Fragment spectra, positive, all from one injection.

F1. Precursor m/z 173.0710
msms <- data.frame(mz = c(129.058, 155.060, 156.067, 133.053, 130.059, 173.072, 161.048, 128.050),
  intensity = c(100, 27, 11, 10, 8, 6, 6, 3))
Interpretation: C10H9N2O+; most likely C10H8N2O as [M+H]+. No structure assigned. (p = 0.98). It comes off at 1.3 min.
Structure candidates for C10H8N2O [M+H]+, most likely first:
- 4-quinolylaldoxime, ON=Cc1ccnc2ccccc12, p=9%
- N-(quinolin-6-ylmethylidene)hydroxylamine, ON=Cc1ccc2ncccc2c1, p=6%
- something else, p=85%

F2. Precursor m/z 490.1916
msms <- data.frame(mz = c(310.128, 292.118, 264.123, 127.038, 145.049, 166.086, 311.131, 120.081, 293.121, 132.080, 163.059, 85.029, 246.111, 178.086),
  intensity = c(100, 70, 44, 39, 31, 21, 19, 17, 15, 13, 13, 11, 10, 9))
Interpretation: Composition C21H32NO12+; not identified further. Class: Carboxylic acids and derivatives. (p = 1.00). It comes off at 0.5 min.

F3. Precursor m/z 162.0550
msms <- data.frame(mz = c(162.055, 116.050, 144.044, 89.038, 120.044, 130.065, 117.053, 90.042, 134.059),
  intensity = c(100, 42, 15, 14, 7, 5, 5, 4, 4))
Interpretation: Composition C9H8NO2+; not identified further. Possibly formed in the source. (p = 1.00). It comes off at 1.3 min.

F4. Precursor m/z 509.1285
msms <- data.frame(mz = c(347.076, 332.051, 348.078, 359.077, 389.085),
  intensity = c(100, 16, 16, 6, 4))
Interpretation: C23H25O13+; most likely C23H24O13 as [M+H]+. No structure assigned. Class: Flavonoids. (p = 0.97). It comes off at 4.2 min.

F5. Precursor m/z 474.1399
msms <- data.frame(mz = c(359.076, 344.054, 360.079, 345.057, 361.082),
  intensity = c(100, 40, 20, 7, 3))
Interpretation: No confident match or formula. It comes off at 4.1 min.

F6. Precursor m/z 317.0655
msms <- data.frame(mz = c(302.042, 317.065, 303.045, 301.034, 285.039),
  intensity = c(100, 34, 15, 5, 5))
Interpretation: Assigned ions: 301.034 C15H9O7+, 285.039 C15H9O6+. Composition C16H13O7+; not identified further. Class: Flavonoids. (p = 1.00). It comes off at 4.9 min.

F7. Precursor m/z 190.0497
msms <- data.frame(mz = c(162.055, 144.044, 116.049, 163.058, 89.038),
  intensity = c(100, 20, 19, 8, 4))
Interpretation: C10H7NO3, seen as [M+H]+. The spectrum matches Kynurenic acid, O=C(O)c1cc(O)c2ccccc2n1 (MSI level 2). The spectrum does not separate it from 1-oxo-1,2-dihydroisoquinoline-3-carboxylic acid (O=C(O)c1cc2ccccc2c(=O)[nH]1). (Organoheterocyclic compounds > Quinolines and derivatives). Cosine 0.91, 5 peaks. It comes off at 1.3 min.

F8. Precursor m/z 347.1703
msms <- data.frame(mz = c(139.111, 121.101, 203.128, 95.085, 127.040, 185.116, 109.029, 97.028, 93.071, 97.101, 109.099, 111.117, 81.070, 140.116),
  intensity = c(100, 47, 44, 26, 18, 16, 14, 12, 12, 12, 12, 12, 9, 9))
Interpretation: Composition C16H27O8+; not identified further. (p = 0.99). It comes off at 4.0 min.

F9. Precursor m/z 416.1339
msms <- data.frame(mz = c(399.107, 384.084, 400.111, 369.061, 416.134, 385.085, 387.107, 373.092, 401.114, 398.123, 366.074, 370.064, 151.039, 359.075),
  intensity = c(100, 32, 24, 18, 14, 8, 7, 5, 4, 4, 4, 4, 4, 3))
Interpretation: Composition C21H22NO8+; not identified further. (p = 0.94). It comes off at 4.3 min.

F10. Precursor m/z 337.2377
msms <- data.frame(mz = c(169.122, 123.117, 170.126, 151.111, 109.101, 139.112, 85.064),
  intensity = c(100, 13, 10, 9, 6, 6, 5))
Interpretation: Composition C20H33O4+; not identified further. (p = 1.00). It comes off at 3.6 min.

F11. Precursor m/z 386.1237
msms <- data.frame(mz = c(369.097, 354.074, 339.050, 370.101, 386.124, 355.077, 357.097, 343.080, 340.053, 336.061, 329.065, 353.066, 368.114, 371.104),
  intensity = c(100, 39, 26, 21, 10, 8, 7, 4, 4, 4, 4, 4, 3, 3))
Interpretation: Composition C20H20NO7+; not identified further. (p = 0.97). It comes off at 4.2 min.

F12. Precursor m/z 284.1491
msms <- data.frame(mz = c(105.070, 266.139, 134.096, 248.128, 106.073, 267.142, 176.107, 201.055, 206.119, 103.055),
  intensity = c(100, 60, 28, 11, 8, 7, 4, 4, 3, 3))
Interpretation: C14H22NO5+; most likely C14H21NO5 as [M+H]+. No structure assigned. (p = 0.97). It comes off at 0.7 min.
Structure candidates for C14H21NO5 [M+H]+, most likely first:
- 3,4,5,6-tetrahydroxy-2-(2-phenylethylamino)hexanal, O=CC(NCCc1ccccc1)C(O)C(O)C(O)CO, p=14%
- OCC1OC(O)(CNCCc2ccccc2)C(O)C1O (in silico), p=5%
- OC1COC(O)(CNCCc2ccccc2)C(O)C1O (in silico), p=5%
- OCC1(O)OC(CNCCc2ccccc2)C(O)C1O, p=3%
- something else, p=73%

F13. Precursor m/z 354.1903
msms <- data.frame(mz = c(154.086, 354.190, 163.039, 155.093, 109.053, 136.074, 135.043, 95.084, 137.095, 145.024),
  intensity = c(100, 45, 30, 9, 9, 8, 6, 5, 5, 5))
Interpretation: Unassigned. It comes off at 2.0 min.

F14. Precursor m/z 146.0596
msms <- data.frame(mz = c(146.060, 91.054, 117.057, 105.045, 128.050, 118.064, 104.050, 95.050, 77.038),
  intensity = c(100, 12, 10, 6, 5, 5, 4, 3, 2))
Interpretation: Composition C9H8NO+; not identified further. (p = 1.00). It comes off at 1.1 min.

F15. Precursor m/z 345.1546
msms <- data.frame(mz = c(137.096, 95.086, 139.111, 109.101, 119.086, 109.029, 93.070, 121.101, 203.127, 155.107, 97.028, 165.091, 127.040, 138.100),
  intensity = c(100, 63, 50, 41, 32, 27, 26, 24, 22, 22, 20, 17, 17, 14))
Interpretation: Fragment formulas: 137.096 C9H13O+, 95.086 C7H11+. Composition C16H25O8+; not identified further. (p = 0.97). It comes off at 3.9 min.

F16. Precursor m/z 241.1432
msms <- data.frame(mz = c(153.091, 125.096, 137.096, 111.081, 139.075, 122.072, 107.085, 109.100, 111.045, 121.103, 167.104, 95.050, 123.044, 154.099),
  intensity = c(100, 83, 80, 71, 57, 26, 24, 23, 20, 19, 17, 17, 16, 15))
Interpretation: C13H21O4+; most likely C13H20O4 as [M+H]+. No structure assigned. (p = 0.94). It comes off at 3.9 min.

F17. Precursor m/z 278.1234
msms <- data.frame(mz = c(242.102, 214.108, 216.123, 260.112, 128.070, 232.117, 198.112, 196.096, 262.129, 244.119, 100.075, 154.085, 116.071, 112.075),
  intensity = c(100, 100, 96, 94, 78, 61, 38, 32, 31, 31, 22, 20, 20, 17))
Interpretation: Fragment formulas: 242.102 C11H16NO5+, 216.123 C10H18NO4+, 214.108 C10H16NO4+. C11H20NO7+; most likely C11H19NO7 as [M+H]+. No structure assigned. Class: Carboxylic acids and derivatives. (p = 0.98). It comes off at 0.3 min.
Structure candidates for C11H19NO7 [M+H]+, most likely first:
- O=C(CN1CCCC1C(=O)O)C(O)C(O)C(O)CO, p=25%
- O=C(O)C1CCCN1CC1(O)OCC(O)C(O)C1O, p=12%
- N-(1-Deoxy-1-fructosyl)proline, O=C(O)C1CCCN1CC1(O)OC(CO)C(O)C1O, p=7%
- O=C(O)C1CCCN1C1C(O)OC(CO)C(O)C1O, p=5%
- something else, p=51%

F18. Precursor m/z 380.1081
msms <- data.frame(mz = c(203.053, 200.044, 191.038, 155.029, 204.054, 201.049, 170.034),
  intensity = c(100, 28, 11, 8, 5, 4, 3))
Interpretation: Not annotated. It comes off at 0.7 min.

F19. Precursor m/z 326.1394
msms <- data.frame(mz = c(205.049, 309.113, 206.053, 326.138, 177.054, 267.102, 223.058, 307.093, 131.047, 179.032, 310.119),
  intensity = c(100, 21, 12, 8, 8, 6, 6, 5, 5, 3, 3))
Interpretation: No annotation. It comes off at 4.6 min.

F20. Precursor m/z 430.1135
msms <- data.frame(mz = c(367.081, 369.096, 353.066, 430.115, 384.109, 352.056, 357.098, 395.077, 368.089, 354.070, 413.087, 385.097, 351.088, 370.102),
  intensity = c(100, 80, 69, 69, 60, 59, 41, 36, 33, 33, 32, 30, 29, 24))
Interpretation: C21H20NO9+; most likely C21H19NO9 as [M+H]+. No structure assigned. Class: Flavonoids. (p = 0.99). It comes off at 4.1 min.
Structure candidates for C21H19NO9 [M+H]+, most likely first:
- COc1c(O)c(C2CCC(C(=O)O)N2)c2oc(-c3ccc(O)cc3)c(O)c(=O)c2c1O (in silico), p=7%
- COc1c(-c2ccc(O)c(O)c2)oc2cc(O)c(C3CCC(C(=O)O)N3)c(O)c2c1=O (in silico), p=3%
- something else, p=90%

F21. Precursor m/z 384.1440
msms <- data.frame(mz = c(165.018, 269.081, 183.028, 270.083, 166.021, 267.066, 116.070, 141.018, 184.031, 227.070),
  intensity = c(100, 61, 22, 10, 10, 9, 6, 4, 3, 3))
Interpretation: Peaks explained: 269.081 C16H13O4+, 267.066 C16H11O4+, 183.028 C8H7O5+, 165.018 C8H5O4+, 141.018 C6H5O4+, 116.070 C5H10NO2+. Composition C21H22NO6+; not identified further. Class: Flavonoids. (p = 0.91). It comes off at 4.5 min.

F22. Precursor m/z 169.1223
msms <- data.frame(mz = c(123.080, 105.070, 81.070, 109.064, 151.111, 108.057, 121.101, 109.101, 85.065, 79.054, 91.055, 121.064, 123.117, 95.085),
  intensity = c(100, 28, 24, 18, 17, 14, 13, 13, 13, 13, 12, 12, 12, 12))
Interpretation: Composition C10H17O2+; not identified further. (p = 1.00). It comes off at 3.6 min.

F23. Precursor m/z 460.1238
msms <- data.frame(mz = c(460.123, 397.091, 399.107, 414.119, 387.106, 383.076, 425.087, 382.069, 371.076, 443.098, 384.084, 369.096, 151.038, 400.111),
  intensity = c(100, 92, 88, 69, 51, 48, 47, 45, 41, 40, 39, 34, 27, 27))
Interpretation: C22H22NO10+; most likely C22H21NO10 as [M+H]+. No structure assigned. (p = 0.92). It comes off at 4.2 min.

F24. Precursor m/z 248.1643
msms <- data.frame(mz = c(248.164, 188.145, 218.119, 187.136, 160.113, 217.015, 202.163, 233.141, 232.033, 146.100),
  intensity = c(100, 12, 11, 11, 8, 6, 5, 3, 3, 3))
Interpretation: Unassigned. It comes off at 2.9 min.

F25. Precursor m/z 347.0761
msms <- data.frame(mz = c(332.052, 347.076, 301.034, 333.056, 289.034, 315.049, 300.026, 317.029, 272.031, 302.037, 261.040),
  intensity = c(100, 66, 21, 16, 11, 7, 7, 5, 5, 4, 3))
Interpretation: Limocitrin, C17H14O8, [M+H]+, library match (level 2). SMILES COc1cc(-c2oc3c(OC)c(O)cc(O)c3c(=O)c2O)ccc1O. Compound class: Flavonoids. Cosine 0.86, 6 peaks. It comes off at 5.0 min.

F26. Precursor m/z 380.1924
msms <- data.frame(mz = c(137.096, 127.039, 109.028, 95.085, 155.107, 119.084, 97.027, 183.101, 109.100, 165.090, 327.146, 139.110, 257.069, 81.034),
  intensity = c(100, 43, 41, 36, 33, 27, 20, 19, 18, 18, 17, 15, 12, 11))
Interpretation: C16H30NO9+; most likely C16H26O9 as [M+NH4]+. No structure assigned. Class: Saccharolipids. (p = 0.98). It comes off at 3.9 min.

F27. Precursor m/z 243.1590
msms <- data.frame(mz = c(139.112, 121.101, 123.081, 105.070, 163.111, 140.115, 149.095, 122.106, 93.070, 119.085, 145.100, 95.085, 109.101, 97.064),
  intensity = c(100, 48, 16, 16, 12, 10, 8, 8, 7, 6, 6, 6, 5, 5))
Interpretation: C13H23O4+; most likely C13H22O4 as [M+H]+. No structure assigned. (p = 0.92). It comes off at 3.5 min.

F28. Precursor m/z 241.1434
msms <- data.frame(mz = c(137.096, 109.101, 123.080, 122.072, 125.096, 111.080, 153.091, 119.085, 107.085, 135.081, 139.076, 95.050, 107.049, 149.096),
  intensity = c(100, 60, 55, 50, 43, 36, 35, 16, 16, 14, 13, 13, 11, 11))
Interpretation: Fragments: 137.096 C9H13O+, 109.101 C8H13+. C13H21O4+; most likely C13H20O4 as [M+H]+. No structure assigned. (p = 0.98). It comes off at 3.2 min.

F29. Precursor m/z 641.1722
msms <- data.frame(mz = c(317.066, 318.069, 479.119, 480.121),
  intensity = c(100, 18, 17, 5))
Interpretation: Assigned ions: 479.119 C22H23O12+, 317.066 C16H13O7+. Composition C28H33O17+; not identified further. Class: Flavonoids. (p = 1.00). It comes off at 3.5 min.

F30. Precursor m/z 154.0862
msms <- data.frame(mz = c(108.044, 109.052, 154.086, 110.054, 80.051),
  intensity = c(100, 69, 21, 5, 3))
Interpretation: C8H12NO2+; most likely C8H11NO2 as [M+H]+. No structure assigned. (p = 0.99). It comes off at 0.3 min.

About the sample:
Source given for the study: food metagenome
Instrument: maXis
Preparation in this study: Standard ethanol extraction; C18 reversed-phase UHPLC on a Bruker maXis Impact, positive-mode LC-MS/MS.
Study design: Untargeted metabolomics of diverse complex food samples, including condiments, sauces, spices and sweeteners, extracted with ethanol. The study is a survey of food chemistry with no designed group comparison.
Extract: ethanol
Method: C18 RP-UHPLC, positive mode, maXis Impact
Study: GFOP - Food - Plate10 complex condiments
